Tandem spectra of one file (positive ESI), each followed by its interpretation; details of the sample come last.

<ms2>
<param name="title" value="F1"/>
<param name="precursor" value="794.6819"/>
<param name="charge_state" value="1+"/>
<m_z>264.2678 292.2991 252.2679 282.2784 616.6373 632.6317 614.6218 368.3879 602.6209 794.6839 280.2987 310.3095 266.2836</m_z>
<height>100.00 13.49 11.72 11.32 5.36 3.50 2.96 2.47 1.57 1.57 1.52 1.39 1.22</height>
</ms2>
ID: Likely formula C48H93NO8 ([M+H-H2O]+, ion C48H92NO7+). Likely class: Sphingolipids. Confidence 0.98. Elutes at 64.2 min.

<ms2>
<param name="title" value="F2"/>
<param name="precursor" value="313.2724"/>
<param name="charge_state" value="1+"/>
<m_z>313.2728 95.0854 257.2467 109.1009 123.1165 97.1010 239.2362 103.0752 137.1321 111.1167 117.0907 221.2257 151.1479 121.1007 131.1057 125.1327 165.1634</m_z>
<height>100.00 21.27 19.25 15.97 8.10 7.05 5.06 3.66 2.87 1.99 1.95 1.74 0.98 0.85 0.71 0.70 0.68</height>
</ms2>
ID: Ion formula C19H37O3+; adduct and structure open. Likely class: Glycerolipids. Confidence 1.00. Elutes at 63.9 min.

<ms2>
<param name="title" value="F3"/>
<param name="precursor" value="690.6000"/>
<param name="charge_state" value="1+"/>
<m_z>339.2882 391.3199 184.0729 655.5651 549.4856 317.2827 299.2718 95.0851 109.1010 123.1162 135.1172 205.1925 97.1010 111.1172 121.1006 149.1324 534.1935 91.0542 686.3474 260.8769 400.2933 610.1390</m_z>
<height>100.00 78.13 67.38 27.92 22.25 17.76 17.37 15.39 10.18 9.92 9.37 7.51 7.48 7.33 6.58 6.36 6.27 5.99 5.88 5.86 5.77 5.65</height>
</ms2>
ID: [M+NH4]+ of DG 18:1_22:3, C43H76O5 (rule-based lipid annotation). Chain lengths come from the fragments; sn-positions and double-bond positions are open. Elutes at 63.6 min.

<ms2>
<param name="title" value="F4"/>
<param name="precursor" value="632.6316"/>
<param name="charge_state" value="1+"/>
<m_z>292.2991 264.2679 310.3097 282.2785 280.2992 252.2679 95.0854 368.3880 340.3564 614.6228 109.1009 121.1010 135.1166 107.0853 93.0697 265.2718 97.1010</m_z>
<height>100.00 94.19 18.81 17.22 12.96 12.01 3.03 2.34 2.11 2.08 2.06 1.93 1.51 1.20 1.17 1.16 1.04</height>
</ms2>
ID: Cer 42:1;O2, C42H83NO3, [M+H-H2O]+; ceramide by its class-specific fragments. Elutes at 66.1 min.

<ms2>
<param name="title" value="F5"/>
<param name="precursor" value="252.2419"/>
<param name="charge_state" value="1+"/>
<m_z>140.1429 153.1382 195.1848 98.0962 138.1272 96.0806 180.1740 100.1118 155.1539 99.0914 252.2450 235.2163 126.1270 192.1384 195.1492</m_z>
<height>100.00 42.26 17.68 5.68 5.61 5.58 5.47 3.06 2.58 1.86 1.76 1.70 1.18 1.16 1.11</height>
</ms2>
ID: Likely formula C15H29N3 ([M+H]+, ion C15H30N3+). Confidence 0.98. Elutes at 65.9 min.

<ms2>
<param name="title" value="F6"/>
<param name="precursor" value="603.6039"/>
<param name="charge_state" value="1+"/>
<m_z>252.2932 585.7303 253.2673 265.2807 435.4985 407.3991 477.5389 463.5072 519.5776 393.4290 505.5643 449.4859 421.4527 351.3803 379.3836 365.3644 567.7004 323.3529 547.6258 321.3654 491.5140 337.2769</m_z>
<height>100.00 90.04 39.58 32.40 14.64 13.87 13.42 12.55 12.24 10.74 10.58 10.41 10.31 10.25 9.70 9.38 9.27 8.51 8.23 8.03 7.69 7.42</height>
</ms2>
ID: Unassigned. Elutes at 66.2 min.

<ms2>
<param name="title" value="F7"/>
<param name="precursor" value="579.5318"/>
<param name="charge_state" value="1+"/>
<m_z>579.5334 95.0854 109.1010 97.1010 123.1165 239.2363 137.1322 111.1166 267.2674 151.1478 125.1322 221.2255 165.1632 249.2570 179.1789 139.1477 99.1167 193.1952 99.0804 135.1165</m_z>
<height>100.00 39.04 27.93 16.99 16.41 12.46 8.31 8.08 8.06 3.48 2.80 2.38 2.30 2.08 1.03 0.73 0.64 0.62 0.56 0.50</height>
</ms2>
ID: Ion formula C37H71O4+; adduct and structure open. Likely class: Glycerolipids. Confidence 1.00. Elutes at 64.0 min.

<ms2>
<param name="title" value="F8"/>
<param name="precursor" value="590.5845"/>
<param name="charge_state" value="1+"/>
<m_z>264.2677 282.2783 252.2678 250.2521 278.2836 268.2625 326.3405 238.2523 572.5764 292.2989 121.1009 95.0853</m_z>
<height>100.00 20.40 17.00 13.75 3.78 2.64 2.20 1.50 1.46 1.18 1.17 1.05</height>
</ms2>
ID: Cer 18:1;O2/21:0, C39H77NO3, [M+H-H2O]+; ceramide by its class-specific fragments. Double-bond positions are not determined. Elutes at 63.6 min.

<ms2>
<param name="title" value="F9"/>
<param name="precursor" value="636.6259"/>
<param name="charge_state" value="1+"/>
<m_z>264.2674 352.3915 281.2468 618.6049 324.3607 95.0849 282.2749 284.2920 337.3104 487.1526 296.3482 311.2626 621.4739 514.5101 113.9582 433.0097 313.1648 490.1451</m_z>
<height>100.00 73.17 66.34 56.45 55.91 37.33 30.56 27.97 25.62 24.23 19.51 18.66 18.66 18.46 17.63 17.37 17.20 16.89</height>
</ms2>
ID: Likely formula C41H81NO3 ([M+H]+, ion C41H82NO3+). Likely class: Sphingolipids. Confidence 0.98. Elutes at 65.3 min.

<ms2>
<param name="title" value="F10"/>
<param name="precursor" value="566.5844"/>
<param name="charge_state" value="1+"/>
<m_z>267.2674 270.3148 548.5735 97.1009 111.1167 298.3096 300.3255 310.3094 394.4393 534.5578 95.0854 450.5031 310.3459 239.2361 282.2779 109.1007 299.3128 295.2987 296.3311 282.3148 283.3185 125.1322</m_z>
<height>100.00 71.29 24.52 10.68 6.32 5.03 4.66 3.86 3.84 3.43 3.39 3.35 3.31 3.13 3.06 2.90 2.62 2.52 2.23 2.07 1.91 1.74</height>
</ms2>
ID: Likely formula C37H75NO2 ([M+H]+, ion C37H76NO2+). Confidence 0.81. Elutes at 64.7 min.

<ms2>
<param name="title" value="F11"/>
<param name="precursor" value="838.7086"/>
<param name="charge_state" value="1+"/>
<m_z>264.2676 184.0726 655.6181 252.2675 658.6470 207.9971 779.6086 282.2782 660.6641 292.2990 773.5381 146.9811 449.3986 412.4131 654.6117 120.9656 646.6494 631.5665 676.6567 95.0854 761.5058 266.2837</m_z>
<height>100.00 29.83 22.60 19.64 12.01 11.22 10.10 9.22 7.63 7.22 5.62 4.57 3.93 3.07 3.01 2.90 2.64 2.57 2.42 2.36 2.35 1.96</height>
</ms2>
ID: Lipid: HexCer 18:1;O2/26:1 (C50H95NO8, [M+H]+). Elutes at 65.5 min.

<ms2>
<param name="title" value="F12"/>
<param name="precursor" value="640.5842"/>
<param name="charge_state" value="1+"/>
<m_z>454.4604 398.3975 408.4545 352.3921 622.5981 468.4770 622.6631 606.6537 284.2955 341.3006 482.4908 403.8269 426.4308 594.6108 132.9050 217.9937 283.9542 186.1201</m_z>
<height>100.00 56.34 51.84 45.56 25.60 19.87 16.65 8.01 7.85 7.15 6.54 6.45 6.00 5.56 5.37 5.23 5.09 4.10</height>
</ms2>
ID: Ion formula C39H78NO5+; adduct and structure open. Confidence 0.97. Elutes at 64.4 min.

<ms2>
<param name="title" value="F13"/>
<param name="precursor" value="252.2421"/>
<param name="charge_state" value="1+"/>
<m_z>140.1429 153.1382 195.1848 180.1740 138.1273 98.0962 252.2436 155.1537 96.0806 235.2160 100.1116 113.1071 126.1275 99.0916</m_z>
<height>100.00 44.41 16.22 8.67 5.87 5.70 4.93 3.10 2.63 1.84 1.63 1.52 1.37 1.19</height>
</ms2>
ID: Likely formula C15H29N3 ([M+H]+, ion C15H30N3+). Confidence 0.98. Elutes at 64.8 min.

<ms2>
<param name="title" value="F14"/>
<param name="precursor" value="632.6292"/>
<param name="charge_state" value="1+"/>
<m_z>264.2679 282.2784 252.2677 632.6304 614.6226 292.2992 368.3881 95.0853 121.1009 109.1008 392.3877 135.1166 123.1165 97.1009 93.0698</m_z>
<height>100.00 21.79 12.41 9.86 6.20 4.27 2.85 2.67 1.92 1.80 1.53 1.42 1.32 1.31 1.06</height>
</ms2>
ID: [M+H-H2O]+ of Cer 18:1;O2/24:0, C42H83NO3 (rule-based lipid annotation). Elutes at 64.2 min.

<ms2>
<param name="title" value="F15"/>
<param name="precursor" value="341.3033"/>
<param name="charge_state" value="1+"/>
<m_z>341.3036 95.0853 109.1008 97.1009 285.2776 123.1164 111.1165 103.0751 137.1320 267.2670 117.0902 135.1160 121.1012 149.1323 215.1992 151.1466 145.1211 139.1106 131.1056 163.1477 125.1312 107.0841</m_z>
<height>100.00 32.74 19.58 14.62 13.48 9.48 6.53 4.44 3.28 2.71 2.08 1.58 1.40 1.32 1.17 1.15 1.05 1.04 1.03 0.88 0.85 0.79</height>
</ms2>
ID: Ion formula C21H41O3+; adduct and structure open. Likely class: Glycerolipids. Confidence 1.00. Elutes at 65.8 min.

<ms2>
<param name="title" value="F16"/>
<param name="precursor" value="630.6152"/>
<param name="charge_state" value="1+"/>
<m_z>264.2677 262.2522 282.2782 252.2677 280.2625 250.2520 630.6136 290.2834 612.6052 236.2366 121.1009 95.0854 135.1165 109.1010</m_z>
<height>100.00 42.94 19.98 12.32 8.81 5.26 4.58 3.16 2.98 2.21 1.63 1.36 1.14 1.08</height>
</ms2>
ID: ceramide; Cer 42:2;O2; C42H81NO3; [M+H-H2O]+. Elutes at 65.0 min.

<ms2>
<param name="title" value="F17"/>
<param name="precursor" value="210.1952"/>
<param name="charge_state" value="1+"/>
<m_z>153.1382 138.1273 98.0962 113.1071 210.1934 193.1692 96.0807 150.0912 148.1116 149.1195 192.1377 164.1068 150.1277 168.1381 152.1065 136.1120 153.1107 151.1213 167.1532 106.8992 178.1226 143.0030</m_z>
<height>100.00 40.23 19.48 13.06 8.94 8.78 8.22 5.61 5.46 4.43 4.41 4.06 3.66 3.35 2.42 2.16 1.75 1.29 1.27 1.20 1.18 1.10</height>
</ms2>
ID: Likely formula C12H23N3 ([M+H]+, ion C12H24N3+). Confidence 0.85. Elutes at 64.6 min.

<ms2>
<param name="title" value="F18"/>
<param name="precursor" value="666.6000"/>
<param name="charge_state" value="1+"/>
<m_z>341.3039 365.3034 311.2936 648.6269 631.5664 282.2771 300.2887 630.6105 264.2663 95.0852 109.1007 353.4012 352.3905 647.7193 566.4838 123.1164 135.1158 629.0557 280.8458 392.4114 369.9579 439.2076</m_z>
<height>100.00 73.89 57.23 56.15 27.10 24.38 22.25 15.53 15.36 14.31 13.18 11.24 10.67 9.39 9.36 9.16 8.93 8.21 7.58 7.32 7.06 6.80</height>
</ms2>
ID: Ion formula C41H80NO5+; adduct and structure open. Likely class: Glycerolipids. Confidence 1.00. Elutes at 64.8 min.

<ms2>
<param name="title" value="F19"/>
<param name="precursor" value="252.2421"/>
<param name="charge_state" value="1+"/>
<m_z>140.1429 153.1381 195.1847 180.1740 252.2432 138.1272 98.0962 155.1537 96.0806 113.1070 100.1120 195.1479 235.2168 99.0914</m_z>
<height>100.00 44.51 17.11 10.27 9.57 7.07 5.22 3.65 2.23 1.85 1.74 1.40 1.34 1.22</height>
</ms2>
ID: Likely formula C15H29N3 ([M+H]+, ion C15H30N3+). Confidence 0.98. Elutes at 63.8 min.

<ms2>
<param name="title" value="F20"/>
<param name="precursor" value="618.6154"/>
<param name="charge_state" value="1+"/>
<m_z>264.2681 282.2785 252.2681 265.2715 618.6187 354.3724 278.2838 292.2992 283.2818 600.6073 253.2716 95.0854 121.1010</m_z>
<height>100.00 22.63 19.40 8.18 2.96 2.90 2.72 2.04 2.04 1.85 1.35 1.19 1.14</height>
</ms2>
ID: Level 3: Cer 18:1;O2/23:0 | C41H81NO3 | [M+H-H2O]+. Elutes at 65.3 min.

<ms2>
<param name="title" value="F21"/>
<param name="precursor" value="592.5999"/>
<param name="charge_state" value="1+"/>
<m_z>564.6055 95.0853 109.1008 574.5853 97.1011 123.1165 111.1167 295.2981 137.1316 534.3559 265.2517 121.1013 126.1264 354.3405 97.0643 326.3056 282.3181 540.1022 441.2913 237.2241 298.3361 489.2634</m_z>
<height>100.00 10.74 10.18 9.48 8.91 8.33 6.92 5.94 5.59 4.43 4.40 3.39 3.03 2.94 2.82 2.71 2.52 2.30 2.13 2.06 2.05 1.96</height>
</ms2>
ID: Ion formula C39H78NO2+; adduct and structure open. Confidence 0.98. Elutes at 65.0 min.

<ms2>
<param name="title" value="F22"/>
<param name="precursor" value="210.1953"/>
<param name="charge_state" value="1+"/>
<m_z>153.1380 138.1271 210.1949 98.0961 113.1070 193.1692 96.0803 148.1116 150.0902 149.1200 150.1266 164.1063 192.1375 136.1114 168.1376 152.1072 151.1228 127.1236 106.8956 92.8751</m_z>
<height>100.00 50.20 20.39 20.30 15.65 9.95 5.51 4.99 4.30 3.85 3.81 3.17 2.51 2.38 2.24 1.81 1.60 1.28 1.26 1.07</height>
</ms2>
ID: Likely formula C12H23N3 ([M+H]+, ion C12H24N3+). Confidence 0.85. Elutes at 65.6 min.

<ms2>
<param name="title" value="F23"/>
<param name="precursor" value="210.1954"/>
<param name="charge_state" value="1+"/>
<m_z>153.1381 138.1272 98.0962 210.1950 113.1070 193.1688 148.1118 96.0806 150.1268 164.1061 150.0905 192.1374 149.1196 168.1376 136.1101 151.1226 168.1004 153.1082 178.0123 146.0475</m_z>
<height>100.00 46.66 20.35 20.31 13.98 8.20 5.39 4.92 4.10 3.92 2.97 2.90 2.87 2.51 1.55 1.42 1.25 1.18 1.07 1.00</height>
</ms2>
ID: Likely formula C12H23N3 ([M+H]+, ion C12H24N3+). Confidence 0.85. Elutes at 66.6 min.

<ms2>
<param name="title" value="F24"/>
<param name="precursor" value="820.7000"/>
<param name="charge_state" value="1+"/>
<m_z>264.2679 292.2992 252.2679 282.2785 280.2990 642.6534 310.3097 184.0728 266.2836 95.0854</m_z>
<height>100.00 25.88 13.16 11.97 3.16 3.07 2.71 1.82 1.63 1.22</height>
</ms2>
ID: Likely formula C50H95NO8 ([M+H-H2O]+, ion C50H94NO7+). Likely class: Sphingolipids. Confidence 0.97. Elutes at 64.1 min.

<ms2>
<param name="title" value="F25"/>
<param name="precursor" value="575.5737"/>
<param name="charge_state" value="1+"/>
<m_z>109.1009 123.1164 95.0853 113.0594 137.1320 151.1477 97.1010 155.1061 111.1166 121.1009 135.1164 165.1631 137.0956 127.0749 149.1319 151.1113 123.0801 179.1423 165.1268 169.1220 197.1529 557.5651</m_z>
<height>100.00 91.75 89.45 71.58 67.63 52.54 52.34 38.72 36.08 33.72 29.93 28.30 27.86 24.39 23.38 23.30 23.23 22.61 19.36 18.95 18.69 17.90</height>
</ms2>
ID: Tentative composition C39H75O2+. Confidence 0.56. Elutes at 64.8 min.

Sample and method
Organism or sample type: Homo sapiens
Mass spectrometer: LTQ Orbitrap Velos
Preparation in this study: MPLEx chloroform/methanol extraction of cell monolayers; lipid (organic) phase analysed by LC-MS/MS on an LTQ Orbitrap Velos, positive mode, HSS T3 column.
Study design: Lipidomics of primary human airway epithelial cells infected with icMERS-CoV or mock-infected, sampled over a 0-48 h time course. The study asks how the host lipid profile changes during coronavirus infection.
Material: primary human airway epithelial cells
Treatment: icMERS-CoV infection
Time: 24 h
Method: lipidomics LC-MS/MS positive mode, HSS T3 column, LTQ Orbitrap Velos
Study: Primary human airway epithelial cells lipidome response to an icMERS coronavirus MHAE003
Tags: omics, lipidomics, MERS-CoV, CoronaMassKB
